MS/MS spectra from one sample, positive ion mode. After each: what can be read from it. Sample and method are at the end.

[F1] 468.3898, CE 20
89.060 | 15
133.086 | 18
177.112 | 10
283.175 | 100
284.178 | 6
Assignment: C24H54NO7+; most likely C24H50O7 as [M+NH4]+. No structure assigned. Class: Organooxygen compounds. RT = 15.0 min.
Fragment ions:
  283.175 = C12H27O7+
Ranked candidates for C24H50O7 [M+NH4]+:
  Hexaethylene glycol monododecyl ether, CCCCCCCCCCCCOCCOCCOCCOCCOCCOCCO: 45%
  CCCCCCCCCCC(C)OCCOCCOCCOCCOCCOCCO (in silico): 4%
  CCCCCCCC(CCCC)OCCOCCOCCOCCOCCOCCO: 3%
  not listed: 48%

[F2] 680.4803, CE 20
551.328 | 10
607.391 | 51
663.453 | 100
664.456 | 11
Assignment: Composition C42H67NO4P+; not identified further. This ion alone may not settle the call. RT = 15.2 min.
Fragment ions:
  663.453 = C42H64O4P+ (loss of NH3)
  607.391 = C38H56O4P+ (loss of C4H11N)
  551.328 = C34H48O4P+

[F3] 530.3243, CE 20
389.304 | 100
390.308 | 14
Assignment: [M+H]+ of LPE 22:4, C27H48NO7P (rule-based lipid annotation). The chain is known only by its carbons and double bonds. RT = 14.6 min.
Fragment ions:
  389.304 = C25H41O3+

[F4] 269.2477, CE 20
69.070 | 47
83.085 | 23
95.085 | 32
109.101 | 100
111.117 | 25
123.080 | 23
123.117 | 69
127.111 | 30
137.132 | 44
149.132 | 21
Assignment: C17H33O2+; most likely C17H32O2 as [M+H]+. No structure assigned. RT = 14.5 min.
Fragment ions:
  137.132 = C10H17+
  127.111 = C8H15O+
  123.117 = C9H15+
  123.080 = C8H11O+
  111.117 = C8H15+
  109.101 = C8H13+
  95.085 = C7H11+
  83.085 = C6H11+
  69.070 = C5H9+
Ranked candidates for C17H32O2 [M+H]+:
  CC(O)CC1C(C)(O)CCC2C(C)(C)CCCC21C: 16%
  not listed: 84%

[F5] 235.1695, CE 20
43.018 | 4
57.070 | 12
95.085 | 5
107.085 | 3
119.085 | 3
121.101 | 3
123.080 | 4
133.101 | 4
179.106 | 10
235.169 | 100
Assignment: Composition C15H23O2+; not identified further. RT = 14.2 min.
Fragment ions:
  235.169 = C15H23O2+ (precursor)
  179.106 = C11H15O2+ (loss of C4H8)
  133.101 = C10H13+
  123.080 = C8H11O+
  121.101 = C9H13+
  119.085 = C9H11+
  107.085 = C8H11+
  95.085 = C7H11+
  57.070 = C4H9+
  43.018 = C2H3O+

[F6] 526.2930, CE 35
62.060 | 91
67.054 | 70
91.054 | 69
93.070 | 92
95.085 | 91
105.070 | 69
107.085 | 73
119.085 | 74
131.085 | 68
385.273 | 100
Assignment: Composition C27H45NO7P+; not identified further. RT = 14.1 min.
Fragment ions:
  385.273 = C25H37O3+
  131.085 = C10H11+
  119.085 = C9H11+
  107.085 = C8H11+
  105.070 = C8H9+
  95.085 = C7H11+
  93.070 = C7H9+
  91.054 = C7H7+
  67.054 = C5H7+
  62.060 = C2H8NO+

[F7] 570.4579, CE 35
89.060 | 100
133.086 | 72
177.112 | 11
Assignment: C29H64NO9+; most likely C29H60O9 as [M+NH4]+. No structure assigned. Class: Organooxygen compounds. RT = 15.3 min.
Fragment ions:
  177.112 = C8H17O4+
  133.086 = C6H13O3+
  89.060 = C4H9O2+
Ranked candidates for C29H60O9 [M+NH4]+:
  CCCCCCCCCCCC(C)OCCOCCOCCOCCOCCOCCOCCOCCO: 26%
  CCCCCCCCCCCCCOCCOCCOCCOCCOCCOCCOCCOCCO: 14%
  CCCCCCCCCCC(CC)OCCOCCOCCOCCOCCOCCOCCOCCO (in silico): 4%
  CCCCCCC(CCCCCC)OCCOCCOCCOCCOCCOCCOCCOCCO (in silico): 3%
  not listed: 53%

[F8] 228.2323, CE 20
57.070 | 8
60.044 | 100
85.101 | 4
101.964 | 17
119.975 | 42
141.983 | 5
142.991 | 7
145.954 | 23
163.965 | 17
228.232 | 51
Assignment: C14H30NO+; most likely C14H29NO as [M+H]+. No structure assigned. RT = 15.1 min.
Fragment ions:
  228.232 = C14H30NO+ (precursor)
  85.101 = C6H13+
  60.044 = C2H6NO+
  57.070 = C4H9+
Ranked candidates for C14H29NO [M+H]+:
  N-dodecylacetamide, CCCCCCCCCCCCNC(C)=O: 36%
  not listed: 64%

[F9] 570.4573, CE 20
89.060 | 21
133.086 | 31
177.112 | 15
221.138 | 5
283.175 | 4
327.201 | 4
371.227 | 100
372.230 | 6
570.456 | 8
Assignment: C29H64NO9+; most likely C29H60O9 as [M+NH4]+. No structure assigned. RT = 15.4 min.
Fragment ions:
  570.456 = C29H64NO9+ (precursor)
  371.227 = C16H35O9+
  327.201 = C14H31O8+
  283.175 = C12H27O7+
  221.138 = C10H21O5+
  177.112 = C8H17O4+
  133.086 = C6H13O3+
  89.060 = C4H9O2+
Ranked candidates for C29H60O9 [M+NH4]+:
  CCCCCCCCCCCC(C)OCCOCCOCCOCCOCCOCCOCCOCCO: 23%
  CCCCCCCCCCCCCOCCOCCOCCOCCOCCOCCOCCOCCO: 6%
  CCCCCCC(CCCCCC)OCCOCCOCCOCCOCCOCCOCCOCCO (in silico): 3%
  not listed: 68%

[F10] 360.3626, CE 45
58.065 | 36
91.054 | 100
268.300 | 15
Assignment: [M]+ of C25H46N: Cetalkonium, CCCCCCCCCCCCCCCC[N+](C)(C)Cc1ccccc1, or an isomer much like it. Class: Benzene and substituted derivatives. RT = 13.8 min.
Fragment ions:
  268.300 = C18H38N+ (loss of C7H8)
  91.054 = C7H7+
  58.065 = C3H8N+
Ranked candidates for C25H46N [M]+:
  Cetalkonium, CCCCCCCCCCCCCCCC[N+](C)(C)Cc1ccccc1: 95%
  not listed: 5%

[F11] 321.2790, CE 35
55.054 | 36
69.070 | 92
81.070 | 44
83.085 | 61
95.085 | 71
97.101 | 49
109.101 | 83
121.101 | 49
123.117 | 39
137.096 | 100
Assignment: Composition C21H37O2+; not identified further. RT = 14.9 min.
Fragment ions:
  137.096 = C9H13O+
  123.117 = C9H15+
  121.101 = C9H13+
  109.101 = C8H13+
  97.101 = C7H13+
  95.085 = C7H11+
  83.085 = C6H11+
  81.070 = C6H9+
  69.070 = C5H9+
  55.054 = C4H7+

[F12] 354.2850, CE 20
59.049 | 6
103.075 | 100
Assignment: C17H40NO6+; most likely C17H36O6 as [M+NH4]+. No structure assigned. Class: Organooxygen compounds. RT = 13.8 min.
Fragment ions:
  103.075 = C5H11O2+
  59.049 = C3H7O+
Ranked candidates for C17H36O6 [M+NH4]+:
  CCCCOCCOCCOCOCCOCCOCCCC: 42%
  not listed: 58%

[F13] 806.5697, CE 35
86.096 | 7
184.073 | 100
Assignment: [M+H]+ of PC 38:6, C46H80NO8P. RT = 14.5 min.
Fragment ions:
  184.073 = C5H15NO4P+
  86.096 = C5H12N+

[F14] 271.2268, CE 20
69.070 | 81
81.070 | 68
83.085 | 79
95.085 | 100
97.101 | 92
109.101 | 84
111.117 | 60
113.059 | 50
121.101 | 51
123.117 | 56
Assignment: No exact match. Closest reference: FA 16:1 ([M+H-H2O]+ 237.2213), shifted by +34.0055 (+H2O2). (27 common, 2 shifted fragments) That gives C16H31O3+. Treat the relationship as a lead only. RT = 14.2 min.
Fragment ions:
  123.117 = C9H15+
  121.101 = C9H13+
  113.059 = C6H9O2+
  111.117 = C8H15+
  109.101 = C8H13+
  97.101 = C7H13+
  95.085 = C7H11+
  83.085 = C6H11+
  81.070 = C6H9+
  69.070 = C5H9+

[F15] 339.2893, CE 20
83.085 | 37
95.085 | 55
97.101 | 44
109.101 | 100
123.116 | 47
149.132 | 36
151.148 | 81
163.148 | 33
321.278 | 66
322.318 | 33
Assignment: Composition C21H39O3+; not identified further. RT = 14.8 min.
Fragment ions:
  321.278 = C21H37O2+ (loss of H2O)
  163.148 = C12H19+
  151.148 = C11H19+
  149.132 = C11H17+
  123.116 = C9H15+
  109.101 = C8H13+
  97.101 = C7H13+
  95.085 = C7H11+
  83.085 = C6H11+

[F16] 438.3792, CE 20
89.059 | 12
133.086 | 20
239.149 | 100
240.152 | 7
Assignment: C23H52NO6+; most likely C23H48O6 as [M+NH4]+. No structure assigned. Class: Organooxygen compounds. RT = 15.4 min.
Fragment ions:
  239.149 = C10H23O6+
Ranked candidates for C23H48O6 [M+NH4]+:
  2-[2-[2-[2-(2-tridecoxyethoxy)ethoxy]ethoxy]ethoxy]ethanol, CCCCCCCCCCCCCOCCOCCOCCOCCOCCO: 16%
  CCCCCCCCCCCC(C)OCCOCCOCCOCCOCCO (in silico): 12%
  not listed: 72%

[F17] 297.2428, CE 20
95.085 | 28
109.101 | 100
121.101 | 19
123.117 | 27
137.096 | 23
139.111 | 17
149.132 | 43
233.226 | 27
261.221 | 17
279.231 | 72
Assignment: C18H33O3+; most likely C18H32O3 as [M+H]+. No structure assigned. RT = 14.1 min.
Fragment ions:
  279.231 = C18H31O2+ (loss of H2O)
  261.221 = C18H29O+ (loss of 2 H2O)
  233.226 = C17H29+ (loss of CH2O2 + H2O)
  149.132 = C11H17+
  139.111 = C9H15O+
  137.096 = C9H13O+
  123.117 = C9H15+
  121.101 = C9H13+
  109.101 = C8H13+
  95.085 = C7H11+

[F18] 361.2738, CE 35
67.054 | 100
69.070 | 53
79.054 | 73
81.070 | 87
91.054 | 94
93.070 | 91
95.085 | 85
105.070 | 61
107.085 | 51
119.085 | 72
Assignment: Composition C23H37O3+; not identified further. RT = 14.1 min.
Fragment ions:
  119.085 = C9H11+
  107.085 = C8H11+
  105.070 = C8H9+
  95.085 = C7H11+
  93.070 = C7H9+
  91.054 = C7H7+
  81.070 = C6H9+
  79.054 = C6H7+
  69.070 = C5H9+
  67.054 = C5H7+

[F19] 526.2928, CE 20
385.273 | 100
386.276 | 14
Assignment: Composition C27H45NO7P+; not identified further. RT = 14.0 min.
Fragment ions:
  385.273 = C25H37O3+

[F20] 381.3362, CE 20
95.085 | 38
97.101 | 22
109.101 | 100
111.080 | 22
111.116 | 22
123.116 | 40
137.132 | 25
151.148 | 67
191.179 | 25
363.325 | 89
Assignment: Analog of FA 22:1; mass difference +42.0106, +C2H2O. 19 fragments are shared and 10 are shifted. That gives C24H44O3 ([M+H]+). The formula is firmer than the structure. RT = 15.5 min.
Fragment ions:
  363.325 = C24H43O2+ (loss of H2O)
  191.179 = C14H23+
  151.148 = C11H19+
  137.132 = C10H17+
  123.116 = C9H15+
  111.116 = C8H15+
  111.080 = C7H11O+
  109.101 = C8H13+
  97.101 = C7H13+
  95.085 = C7H11+

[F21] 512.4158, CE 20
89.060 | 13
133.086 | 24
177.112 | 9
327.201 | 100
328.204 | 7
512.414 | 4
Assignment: C26H58NO8+; most likely C26H54O8 as [M+NH4]+. No structure assigned. Class: Organooxygen compounds. RT = 15.0 min.
Fragment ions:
  512.414 = C26H58NO8+ (precursor)
  327.201 = C14H31O8+
  177.112 = C8H17O4+
  133.086 = C6H13O3+
  89.060 = C4H9O2+
Ranked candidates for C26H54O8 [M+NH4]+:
  Dodecylheptaglycol, CCCCCCCCCCCCOCCOCCOCCOCCOCCOCCOCCO: 18%
  CCCCCCCCCCC(C)OCCOCCOCCOCCOCCOCCOCCO (in silico): 7%
  CCCCCCCC(CCCC)OCCOCCOCCOCCOCCOCCOCCO: 6%
  not listed: 69%

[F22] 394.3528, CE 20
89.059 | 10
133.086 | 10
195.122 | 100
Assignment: C21H48NO5+; most likely C21H44O5 as [M+NH4]+. No structure assigned. Class: Organooxygen compounds. RT = 15.4 min.
Fragment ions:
  195.122 = C8H19O5+
Ranked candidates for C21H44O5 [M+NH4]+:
  2-[2-[2-(2-tridecoxyethoxy)ethoxy]ethoxy]ethanol, CCCCCCCCCCCCCOCCOCCOCCOCCO: 43%
  2-[2-[2-(2-tridecan-7-yloxyethoxy)ethoxy]ethoxy]ethanol, CCCCCCC(CCCCCC)OCCOCCOCCOCCO: 3%
  CCCCCCCCCCCC(C)OCCOCCOCCOCCO (in silico): 3%
  not listed: 51%

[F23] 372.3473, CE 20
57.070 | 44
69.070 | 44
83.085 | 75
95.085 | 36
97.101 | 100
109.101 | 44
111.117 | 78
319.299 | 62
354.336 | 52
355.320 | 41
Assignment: Composition C22H46NO3+; not identified further. RT = 14.5 min.
Fragment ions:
  355.320 = C22H43O3+ (loss of NH3)
  354.336 = C22H44NO2+ (loss of H2O)
  319.299 = C22H39O+ (loss of 2 H2O + NH3)
  111.117 = C8H15+
  109.101 = C8H13+
  97.101 = C7H13+
  95.085 = C7H11+
  83.085 = C6H11+
  69.070 = C5H9+
  57.070 = C4H9+

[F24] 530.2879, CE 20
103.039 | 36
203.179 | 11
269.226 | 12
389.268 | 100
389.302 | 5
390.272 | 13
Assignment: Composition C26H45NO8P+; not identified further. Class: Glycerophospholipids. RT = 14.3 min.
Fragment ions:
  389.268 = C24H37O4+
  269.226 = C20H29+
  203.179 = C15H23+
  103.039 = C4H7O3+

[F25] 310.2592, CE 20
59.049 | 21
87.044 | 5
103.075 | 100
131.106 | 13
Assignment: C15H36NO5+; most likely C15H32O5 as [M+NH4]+. No structure assigned. RT = 13.9 min.
Fragment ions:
  131.106 = C7H15O2+
  103.075 = C5H11O2+
  87.044 = C4H7O2+
  59.049 = C3H7O+
Ranked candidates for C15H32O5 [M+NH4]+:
  CCCCOCCOCCOCOCCOCCCC (in silico): 19%
  not listed: 81%

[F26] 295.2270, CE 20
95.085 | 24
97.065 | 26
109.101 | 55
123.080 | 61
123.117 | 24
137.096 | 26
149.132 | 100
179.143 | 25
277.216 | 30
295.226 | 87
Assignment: Composition C18H31O3+; not identified further. RT = 14.0 min.
Fragment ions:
  295.226 = C18H31O3+ (precursor)
  277.216 = C18H29O2+ (loss of H2O)
  179.143 = C12H19O+
  149.132 = C11H17+
  137.096 = C9H13O+
  123.117 = C9H15+
  123.080 = C8H11O+
  109.101 = C8H13+
  97.065 = C6H9O+
  95.085 = C7H11+

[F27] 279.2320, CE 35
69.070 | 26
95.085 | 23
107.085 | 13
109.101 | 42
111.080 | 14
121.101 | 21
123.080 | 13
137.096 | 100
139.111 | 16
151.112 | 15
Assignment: Composition C18H31O2+; not identified further. Possibly formed in the source. RT = 14.1 min.
Fragment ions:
  151.112 = C10H15O+
  139.111 = C9H15O+
  137.096 = C9H13O+
  123.080 = C8H11O+
  121.101 = C9H13+
  111.080 = C7H11O+
  109.101 = C8H13+
  107.085 = C8H11+
  95.085 = C7H11+
  69.070 = C5H9+

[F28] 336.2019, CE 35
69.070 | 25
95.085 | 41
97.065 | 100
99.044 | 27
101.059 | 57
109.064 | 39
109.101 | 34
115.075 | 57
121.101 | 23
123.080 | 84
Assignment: C15H30NO7+; most likely C15H26O7 as [M+NH4]+. No structure assigned. RT = 14.6 min.
Fragment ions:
  123.080 = C8H11O+
  121.101 = C9H13+
  115.075 = C6H11O2+
  109.101 = C8H13+
  109.064 = C7H9O+
  101.059 = C5H9O2+
  99.044 = C5H7O2+
  97.065 = C6H9O+
  95.085 = C7H11+
  69.070 = C5H9+

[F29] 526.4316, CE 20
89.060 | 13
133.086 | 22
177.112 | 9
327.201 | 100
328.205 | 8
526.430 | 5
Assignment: C27H60NO8+; most likely C27H56O8 as [M+NH4]+. No structure assigned. Class: Organooxygen compounds. RT = 15.3 min.
Fragment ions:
  526.430 = C27H60NO8+ (precursor)
  327.201 = C14H31O8+

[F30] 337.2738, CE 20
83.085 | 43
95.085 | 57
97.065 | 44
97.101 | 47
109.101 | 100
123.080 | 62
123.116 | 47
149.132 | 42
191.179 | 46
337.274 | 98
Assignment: Tentative composition C21H37O3+. RT = 14.7 min.
Fragment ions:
  337.274 = C21H37O3+ (precursor)
  191.179 = C14H23+
  149.132 = C11H17+
  123.116 = C9H15+
  123.080 = C8H11O+
  109.101 = C8H13+
  97.101 = C7H13+
  97.065 = C6H9O+
  95.085 = C7H11+
  83.085 = C6H11+

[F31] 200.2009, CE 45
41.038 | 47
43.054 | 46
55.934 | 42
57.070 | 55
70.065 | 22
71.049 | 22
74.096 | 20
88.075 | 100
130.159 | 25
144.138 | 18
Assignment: C12H26NO+; most likely C12H25NO as [M+H]+. No structure assigned. RT = 13.8 min.
Fragment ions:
  144.138 = C8H18NO+ (loss of C4H8)
  130.159 = C8H20N+ (loss of C4H6O)
  88.075 = C4H10NO+
  74.096 = C4H12N+
  71.049 = C4H7O+
  70.065 = C4H8N+
  57.070 = C4H9+
  43.054 = C3H7+
  41.038 = C3H5+
Ranked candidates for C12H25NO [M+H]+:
  Dodecanamide, CCCCCCCCCCCC(N)=O: 11%
  not listed: 89%

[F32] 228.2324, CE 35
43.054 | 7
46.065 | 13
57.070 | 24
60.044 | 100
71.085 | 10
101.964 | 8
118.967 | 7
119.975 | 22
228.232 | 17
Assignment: C14H30NO+; most likely C14H29NO as [M+H]+. No structure assigned. RT = 14.9 min.
Fragment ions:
  228.232 = C14H30NO+ (precursor)
  71.085 = C5H11+
  60.044 = C2H6NO+
  57.070 = C4H9+
  46.065 = C2H8N+
  43.054 = C3H7+
Ranked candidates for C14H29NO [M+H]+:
  N-dodecylacetamide, CCCCCCCCCCCCNC(C)=O: 41%
  not listed: 59%

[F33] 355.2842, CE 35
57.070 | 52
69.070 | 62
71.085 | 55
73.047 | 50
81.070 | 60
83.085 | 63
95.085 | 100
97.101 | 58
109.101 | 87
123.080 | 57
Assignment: Composition C21H39O4+; not identified further. RT = 14.5 min.
Fragment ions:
  123.080 = C8H11O+
  109.101 = C8H13+
  97.101 = C7H13+
  95.085 = C7H11+
  83.085 = C6H11+
  81.070 = C6H9+
  71.085 = C5H11+
  69.070 = C5H9+
  57.070 = C4H9+

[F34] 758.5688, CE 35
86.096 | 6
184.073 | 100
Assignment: [M+H]+ of PC 34:2, C42H80NO8P. RT = 15.2 min.
Fragment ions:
  184.073 = C5H15NO4P+
  86.096 = C5H12N+

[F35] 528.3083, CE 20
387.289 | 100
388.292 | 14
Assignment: Composition C27H47NO7P+; not identified further. Class: Glycerophospholipids. RT = 14.2 min.
Fragment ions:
  387.289 = C25H39O3+

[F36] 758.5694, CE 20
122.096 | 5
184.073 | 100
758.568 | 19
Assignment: C42H81NO8P+; most likely C42H80NO8P as [M+H]+. No structure assigned. Class: Glycerophospholipids. RT = 15.3 min.
Fragment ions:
  758.568 = C42H81NO8P+ (precursor)
  184.073 = C5H15NO4P+
  122.096 = C8H12N+

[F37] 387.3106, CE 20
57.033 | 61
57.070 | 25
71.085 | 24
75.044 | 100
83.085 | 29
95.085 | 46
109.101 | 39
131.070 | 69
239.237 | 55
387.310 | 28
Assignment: Composition C22H43O5+; not identified further. RT = 15.4 min.
Fragment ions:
  387.310 = C22H43O5+ (precursor)
  239.237 = C16H31O+
  131.070 = C6H11O3+
  109.101 = C8H13+
  95.085 = C7H11+
  83.085 = C6H11+
  75.044 = C3H7O2+
  71.085 = C5H11+
  57.070 = C4H9+
  57.033 = C3H5O+
Ranked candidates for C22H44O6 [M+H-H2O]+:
  [3-(2,3-dihydroxypropoxy)-2-hydroxypropyl] hexadecanoate, CCCCCCCCCCCCCCCC(=O)OCC(O)COCC(O)CO: 5%
  not listed: 95%

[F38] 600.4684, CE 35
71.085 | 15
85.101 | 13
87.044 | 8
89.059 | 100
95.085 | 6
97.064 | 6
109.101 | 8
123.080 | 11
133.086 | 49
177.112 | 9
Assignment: [M+NH4]+ of C30H62O10. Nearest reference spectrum Polidocanol, CCCCCCCCCCCCOCCOCCOCCOCCOCCOCCOCCOCCOCCO; the fit is partial, so an isomer is as likely. Chain isomers are possible. RT = 15.1 min.
Fragment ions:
  177.112 = C8H17O4+
  133.086 = C6H13O3+
  89.059 = C4H9O2+
  87.044 = C4H7O2+
  85.101 = C6H13+
  71.085 = C5H11+

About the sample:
Species: Homo sapiens
MS platform: Thermo Orbitrap Fusion Lumos Tribrid
Method: reversed-phase positive mode
Material: CAR-T cells
Health: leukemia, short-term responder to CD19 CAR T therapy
Treatment: untreated control
Sample: outcome: Short term responders
Title: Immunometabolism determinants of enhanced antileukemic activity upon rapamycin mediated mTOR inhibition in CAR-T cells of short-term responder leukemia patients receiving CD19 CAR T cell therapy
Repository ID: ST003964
